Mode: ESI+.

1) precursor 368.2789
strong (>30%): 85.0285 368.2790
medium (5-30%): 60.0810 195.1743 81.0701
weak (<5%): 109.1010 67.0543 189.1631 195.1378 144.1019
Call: Composition C21H38NO4+; not identified further. Class: Fatty Acyls. (p = 1.00).
Fragment ions: 368.2790 = precursor; 195.1743 = C13H23O+; 85.0285 = C4H5O2+; 81.0701 = C6H9+; 60.0810 = C3H10N+

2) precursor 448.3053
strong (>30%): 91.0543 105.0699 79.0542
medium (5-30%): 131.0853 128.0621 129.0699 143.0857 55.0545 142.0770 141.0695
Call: Composition C26H42NO5+; not identified further. (p = 1.00).
Fragment ions: 143.0857 = C11H11+; 142.0770 = C11H10+•; 141.0695 = C11H9+; 131.0853 = C10H11+; 129.0699 = C10H9+; 128.0621 = C10H8+•; 105.0699 = C8H9+; 91.0543 = C7H7+; 79.0542 = C6H7+; 55.0545 = C4H7+

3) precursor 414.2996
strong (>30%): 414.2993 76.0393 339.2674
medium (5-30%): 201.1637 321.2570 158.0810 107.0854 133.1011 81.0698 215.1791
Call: [M+H-2H2O]+, C26H43NO5, CC(CCC(=O)NCC(=O)O)C1CCC2C3C(O)CC4CC(O)CCC4(C)C3CCC12C, Glycoursodeoxycholic acid [level 2] No standard was run, so an isomer is possible. Class: Lipids and lipid-like molecules > Steroids and steroid derivatives.
Fragment ions: 414.2993 = precursor; 339.2674 = C24H35O+; 321.2570 = C24H33+; 215.1791 = C16H23+; 201.1637 = C15H21+; 158.0810 = C7H12NO3+ (piece *C(C)CCC(=O)NCC(=O)O); 133.1011 = C10H13+; 107.0854 = C8H11+; 81.0698 = C6H9+; 76.0393 = C2H6NO2+

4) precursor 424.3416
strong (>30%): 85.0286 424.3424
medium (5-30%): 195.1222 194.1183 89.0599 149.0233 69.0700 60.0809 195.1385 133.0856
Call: Composition C25H46NO4+; not identified further. (p = 0.98).
Fragment ions: 424.3424 = precursor; 195.1385 = C12H19O2+; 194.1183 = C11H16NO2+; 149.0233 = C8H5O3+; 85.0286 = C4H5O2+; 69.0700 = C5H9+; 60.0809 = C3H10N+

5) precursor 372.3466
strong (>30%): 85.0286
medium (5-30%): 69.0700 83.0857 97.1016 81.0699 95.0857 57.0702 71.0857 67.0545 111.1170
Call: Composition C22H46NO3+; not identified further. (p = 0.90).
Fragment ions: 111.1170 = C8H15+; 97.1016 = C7H13+; 95.0857 = C7H11+; 85.0286 = C4H5O2+; 83.0857 = C6H11+; 81.0699 = C6H9+; 71.0857 = C5H11+; 69.0700 = C5H9+; 67.0545 = C5H7+; 57.0702 = C4H9+

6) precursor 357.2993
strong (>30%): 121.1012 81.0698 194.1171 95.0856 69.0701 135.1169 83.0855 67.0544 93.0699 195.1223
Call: [M+H]+ of MG 18:1, C21H40O4. (p = 0.93).
Fragment ions: 135.1169 = C10H15+; 121.1012 = C9H13+; 95.0856 = C7H11+; 93.0699 = C7H9+; 83.0855 = C6H11+; 81.0698 = C6H9+; 69.0701 = C5H9+; 67.0544 = C5H7+

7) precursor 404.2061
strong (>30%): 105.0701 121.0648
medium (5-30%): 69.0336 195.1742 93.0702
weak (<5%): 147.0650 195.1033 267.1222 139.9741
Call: C22H30NO6+; most likely C22H26O6 as [M+NH4]+. No structure assigned. (p = 0.95).
Possible structures for C22H26O6 [M+NH4]+ (probability): Cc1ccc(C2OC3COC(c4ccc(C)cc4)OC3C(C(O)CO)O2)cc1 0.47; Cc1ccc(C2OCC(C(O)C(O)C3COC(c4ccc(C)cc4)O3)O2)cc1 0.09; Cc1ccccc1C1OC2COC(c3ccccc3C)OC2C(C(O)CO)O1 0.04; Cc1ccc(C2OCC(C3OC(c4ccc(C)cc4)OC3C(O)CO)O2)cc1 0.03; other 0.37
Fragment ions: 267.1222 = C14H19O5+; 195.1742 = C13H23O+; 147.0650 = C6H11O4+; 121.0648 = C8H9O+; 105.0701 = C8H9+; 93.0702 = C7H9+; 69.0336 = C4H5O+

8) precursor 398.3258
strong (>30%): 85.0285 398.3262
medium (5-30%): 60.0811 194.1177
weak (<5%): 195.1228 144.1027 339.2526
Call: Lipid: CAR 16:1 (C23H43NO4, [M+H]+). The chain is known only by its carbons and double bonds.
Fragment ions: 398.3262 = precursor; 194.1177 = C11H16NO2+; 85.0285 = C4H5O2+; 60.0811 = C3H10N+

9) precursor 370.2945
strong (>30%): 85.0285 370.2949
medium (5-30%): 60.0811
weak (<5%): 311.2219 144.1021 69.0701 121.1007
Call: [M+H]+ of CAR 14:1, C21H39NO4 (rule-based lipid annotation).
Fragment ions: 370.2949 = precursor; 311.2219 = C18H31O4+; 85.0285 = C4H5O2+; 60.0811 = C3H10N+

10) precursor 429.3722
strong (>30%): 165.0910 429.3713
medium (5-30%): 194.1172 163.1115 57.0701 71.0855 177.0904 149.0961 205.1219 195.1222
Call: Composition C29H49O2+; not identified further. Class: Prenol lipids. (p = 0.98).
Possible structures for C29H48O2 [M+H]+ (probability): Cc1c(C)c2c(c(C)c1O)CCC(C)(C=CCC(C)CCCC(C)CCCC(C)C)O2 0.26; other 0.74
Fragment ions: 429.3713 = precursor; 205.1219 = C13H17O2+; 177.0904 = C11H13O2+; 165.0910 = C10H13O2+; 163.1115 = C11H15O+; 149.0961 = C10H13O+; 71.0855 = C5H11+; 57.0701 = C4H9+

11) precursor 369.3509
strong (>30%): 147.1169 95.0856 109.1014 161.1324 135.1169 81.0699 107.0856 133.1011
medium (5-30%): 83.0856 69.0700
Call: Composition C27H45+; not identified further. Class: Steroids and steroid derivatives. (p = 1.00).
Fragment ions: 161.1324 = C12H17+; 147.1169 = C11H15+; 135.1169 = C10H15+; 133.1011 = C10H13+; 109.1014 = C8H13+; 107.0856 = C8H11+; 95.0856 = C7H11+; 83.0856 = C6H11+; 81.0699 = C6H9+; 69.0700 = C5H9+

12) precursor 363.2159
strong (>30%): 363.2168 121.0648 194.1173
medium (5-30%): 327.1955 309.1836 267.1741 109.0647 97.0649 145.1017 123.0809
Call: [M+H]+ of C21H30O5: Hydrocortisone, CC12CCC(=O)C=C1CCC1C2C(O)CC2(C)C1CCC2(O)C(=O)CO, or an isomer much like it. Class: Steroids and steroid derivatives. (p = 0.94).
Possible structures for C21H30O5 [M+H]+ (probability): Hydrocortisone, CC12CCC(=O)C=C1CCC1C2C(O)CC2(C)C1CCC2(O)C(=O)CO 0.38; 18-hydroxycorticosterone, CC12CCC(=O)C=C1CCC1C2C(O)CC2(CO)C(C(=O)CO)CCC12 0.18; CC12CCC(=O)C=C1CCC1(O)C2CCC2(C)C1CCC2(O)C(=O)CO 0.17; CC12CCC(=O)C=C1CCC1C2C(O)CC2(C)C1CCC21OC1(O)CO 0.04; other 0.23
Fragment ions: 363.2168 = precursor; 327.1955 = C21H27O3+; 267.1741 = C19H23O+; 145.1017 = C11H13+; 123.0809 = C8H11O+; 121.0648 = C8H9O+; 109.0647 = C7H9O+; 97.0649 = C6H9O+

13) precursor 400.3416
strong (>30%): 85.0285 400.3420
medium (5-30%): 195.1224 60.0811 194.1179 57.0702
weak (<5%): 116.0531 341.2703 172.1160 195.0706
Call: Composition C23H46NO4+; not identified further. Class: Fatty Acyls. (p = 1.00).
Fragment ions: 400.3420 = precursor; 194.1179 = C11H16NO2+; 85.0285 = C4H5O2+; 60.0811 = C3H10N+; 57.0702 = C4H9+

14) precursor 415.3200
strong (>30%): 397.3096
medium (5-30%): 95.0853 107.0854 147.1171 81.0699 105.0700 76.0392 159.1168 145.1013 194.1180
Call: C27H43O3+; most likely C27H46O5 as [M+H-2H2O]+. No structure assigned. Class: Steroids and steroid derivatives. (p = 0.91).
Possible structures for C27H46O5 [M+H-2H2O]+ (probability): trihydroxycholestanoic acid, CC(CCCC(C)C1CCC2C3C(O)CC4CC(O)CCC4(C)C3CC(O)C12C)C(=O)O 0.18; CC(CCCC(C)C1CC(O)C2C3C(O)CC4CC(O)CCC4(C)C3CCC12C)C(=O)O 0.05; CC(CCCC(C)C1C(O)CC2C3C(O)CC4CC(O)CCC4(C)C3CCC21C)C(=O)O 0.03; other 0.74
Fragment ions: 397.3096 = C27H41O2+; 159.1168 = C12H15+; 147.1171 = C11H15+; 145.1013 = C11H13+; 107.0854 = C8H11+; 105.0700 = C8H9+; 95.0853 = C7H11+; 81.0699 = C6H9+

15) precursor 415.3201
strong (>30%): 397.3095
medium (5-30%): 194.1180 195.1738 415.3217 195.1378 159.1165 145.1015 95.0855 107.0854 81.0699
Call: C27H43O3+; most likely C27H46O5 as [M+H-2H2O]+. No structure assigned. Class: Steroids and steroid derivatives. (p = 0.70).
Possible structures for C27H46O5 [M+H-2H2O]+ (probability): 1beta,3alpha,7alpha-trihydroxy-5beta-cholestan-26-oic acid, CC(CCCC(C)C1CCC2C3C(O)CC4CC(O)CC(O)C4(C)C3CCC12C)C(=O)O 0.07; CC(CCCC(C)C1CC(O)C2C3C(O)CC4CC(O)CCC4(C)C3CCC12C)C(=O)O 0.04; trihydroxycholestanoic acid, CC(CCCC(C)C1CCC2C3C(O)CC4CC(O)CCC4(C)C3CC(O)C12C)C(=O)O 0.04; CCC1C(O)C2C(CC(O)C3(C)C(C(C)CC(C)C(=O)O)CCC23)C2(C)CCC(O)CC12 0.03; other 0.82
Fragment ions: 415.3217 = precursor; 397.3095 = C27H41O2+; 195.1738 = C13H23O+; 195.1378 = C12H19O2+; 159.1165 = C12H15+; 145.1015 = C11H13+; 107.0854 = C8H11+; 95.0855 = C7H11+; 81.0699 = C6H9+

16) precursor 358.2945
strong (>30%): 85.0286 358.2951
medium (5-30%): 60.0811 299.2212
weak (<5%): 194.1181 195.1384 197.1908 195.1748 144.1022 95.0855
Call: acylcarnitine; CAR 13:0; C20H39NO4; [M+H]+.
Fragment ions: 358.2951 = precursor; 299.2212 = C17H31O4+; 85.0286 = C4H5O2+; 60.0811 = C3H10N+

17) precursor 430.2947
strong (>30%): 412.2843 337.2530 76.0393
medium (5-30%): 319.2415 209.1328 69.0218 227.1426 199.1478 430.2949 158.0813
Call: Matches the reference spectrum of glycocholic acid. Formula C26H43NO6, ion [M+H-2H2O]+, structure CC(CCC(=O)NCC(=O)O)C1CCC2C3C(O)CC4CC(O)CCC4(C)C3CC(O)C12C. A positional isomer or stereoisomer could give the same spectrum. (Lipids and lipid-like molecules > Steroids and steroid derivatives).
Fragment ions: 430.2949 = precursor; 412.2843 = C26H38NO3+; 337.2530 = C24H33O+; 319.2415 = C24H31+; 227.1426 = C16H19O+; 209.1328 = C16H17+; 199.1478 = C15H19+; 158.0813 = C7H12NO3+ (piece *C(C)CCC(=O)NCC(=O)O); 76.0393 = C2H6NO2+

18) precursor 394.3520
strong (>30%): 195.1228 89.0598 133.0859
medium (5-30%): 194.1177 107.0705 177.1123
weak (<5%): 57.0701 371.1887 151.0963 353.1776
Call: C21H48NO5+; most likely C21H44O5 as [M+NH4]+. No structure assigned. Class: Organooxygen compounds. (p = 0.98).
Possible structures for C21H44O5 [M+NH4]+ (probability): 2-[2-[2-(2-tridecoxyethoxy)ethoxy]ethoxy]ethanol, CCCCCCCCCCCCCOCCOCCOCCOCCO 0.13; 2-[2-[2-(2-tridecan-7-yloxyethoxy)ethoxy]ethoxy]ethanol, CCCCCCC(CCCCCC)OCCOCCOCCOCCO 0.06; CCCCCCCCCCCC(C)OCCOCCOCCOCCO (in silico) 0.04; other 0.77
Fragment ions: 195.1228 = C8H19O5+; 107.0705 = C4H11O3+

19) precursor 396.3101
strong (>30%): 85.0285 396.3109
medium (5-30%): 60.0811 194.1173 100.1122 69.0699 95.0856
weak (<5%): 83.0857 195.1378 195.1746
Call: Composition C23H42NO4+; not identified further. Class: Fatty Acyls. (p = 1.00).
Fragment ions: 396.3109 = precursor; 194.1173 = C11H16NO2+; 100.1122 = C6H14N+; 95.0856 = C7H11+; 85.0285 = C4H5O2+; 83.0857 = C6H11+; 69.0699 = C5H9+; 60.0811 = C3H10N+

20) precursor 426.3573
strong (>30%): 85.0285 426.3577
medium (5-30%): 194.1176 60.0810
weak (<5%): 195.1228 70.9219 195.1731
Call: CAR 18:1, C25H47NO4, [M+H]+; acylcarnitine by its class-specific fragments.
Fragment ions: 426.3577 = precursor; 194.1176 = C11H16NO2+; 85.0285 = C4H5O2+; 60.0810 = C3H10N+
